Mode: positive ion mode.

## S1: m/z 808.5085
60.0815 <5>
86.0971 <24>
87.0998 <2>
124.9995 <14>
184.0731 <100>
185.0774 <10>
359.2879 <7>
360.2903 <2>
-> [M+H]+ of PS 38:6, C44H74NO10P. Estimated probability 0.94.
Assigned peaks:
60.0815 C3H10N+
86.0971 C5H12N+
124.9995 C2H6O4P+
184.0731 C5H15NO4P+

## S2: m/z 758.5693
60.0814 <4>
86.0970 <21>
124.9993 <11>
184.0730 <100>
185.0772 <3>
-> [M+H]+ of PC 34:2, C42H80NO8P (rule-based lipid annotation).
Assigned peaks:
60.0814 C3H10N+
86.0970 C5H12N+
124.9993 C2H6O4P+
184.0730 C5H15NO4P+

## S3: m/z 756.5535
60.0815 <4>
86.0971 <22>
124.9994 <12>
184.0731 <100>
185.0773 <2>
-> Lipid: PC 34:3 (C42H78NO8P, [M+H]+).
Assigned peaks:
60.0815 C3H10N+
86.0971 C5H12N+
124.9994 C2H6O4P+
184.0731 C5H15NO4P+

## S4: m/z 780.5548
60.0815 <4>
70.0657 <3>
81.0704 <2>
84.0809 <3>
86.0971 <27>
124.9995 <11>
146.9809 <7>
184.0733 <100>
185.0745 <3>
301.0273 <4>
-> Composition C44H79NO8P+; not identified further. Estimated probability 1.00.
Assigned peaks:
60.0815 C3H10N+
86.0971 C5H12N+
124.9995 C2H6O4P+
184.0733 C5H15NO4P+

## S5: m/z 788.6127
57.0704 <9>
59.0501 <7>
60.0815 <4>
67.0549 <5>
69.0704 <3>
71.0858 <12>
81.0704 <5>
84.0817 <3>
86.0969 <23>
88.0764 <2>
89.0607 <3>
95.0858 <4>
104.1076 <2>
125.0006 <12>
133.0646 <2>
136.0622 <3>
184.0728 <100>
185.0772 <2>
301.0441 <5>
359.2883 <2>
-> Lipid: PC 36:1 (C44H86NO8P, [M+H]+).
Assigned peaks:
57.0704 C4H9+
59.0501 C3H7O+
60.0815 C3H10N+
67.0549 C5H7+
71.0858 C5H11+
81.0704 C6H9+
86.0969 C5H12N+
125.0006 C2H6O4P+
184.0728 C5H15NO4P+

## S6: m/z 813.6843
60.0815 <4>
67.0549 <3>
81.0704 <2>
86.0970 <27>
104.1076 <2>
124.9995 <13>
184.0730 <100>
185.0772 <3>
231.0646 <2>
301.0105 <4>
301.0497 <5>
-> Fragments are those of a sphingomyelin. Mass fits SM 42:2;O2, C47H93N2O6P, as [M+H]+.
Assigned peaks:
60.0815 C3H10N+
86.0970 C5H12N+
124.9995 C2H6O4P+
184.0730 C5H15NO4P+

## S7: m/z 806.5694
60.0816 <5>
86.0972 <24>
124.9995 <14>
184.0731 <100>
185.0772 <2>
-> [M+H]+ of PC 38:6, C46H80NO8P (rule-based lipid annotation).
Assigned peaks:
60.0816 C3H10N+
86.0972 C5H12N+
124.9995 C2H6O4P+
184.0731 C5H15NO4P+

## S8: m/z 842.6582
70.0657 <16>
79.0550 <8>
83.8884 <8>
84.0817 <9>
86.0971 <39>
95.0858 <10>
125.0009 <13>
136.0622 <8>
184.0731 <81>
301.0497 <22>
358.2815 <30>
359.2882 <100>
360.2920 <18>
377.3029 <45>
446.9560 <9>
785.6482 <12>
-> phosphatidylcholine; PC 40:2; C48H92NO8P; [M+H]+.
Assigned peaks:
70.0657 C4H8N+
79.0550 C6H7+
84.0817 C5H10N+
86.0971 C5H12N+
95.0858 C7H11+
125.0009 C2H6O4P+
184.0731 C5H15NO4P+

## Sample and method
Organism listed for the study: Rattus norvegicus
MS platform: Thermo Q Exactive HF-X Orbitrap
Preparation in this study: Cells washed with PBS, quenched in methanol, extracted with methanol:water 4:1 by freeze-thaw, reconstituted in methanol:water 7:3. HSS T3 reversed-phase UPLC, Q Exactive HF-X, positive and negative ESI, full scan m/z 75-1000 with data-dependent MS2.
Sample: method: positive ion mode, reversed phase HSS T3; material: Rat H9C2 cell line; chromatography: Reversed phase; ACQUITY UPLC HSS T3 (100 x 2.1mm,1.8um)
Title: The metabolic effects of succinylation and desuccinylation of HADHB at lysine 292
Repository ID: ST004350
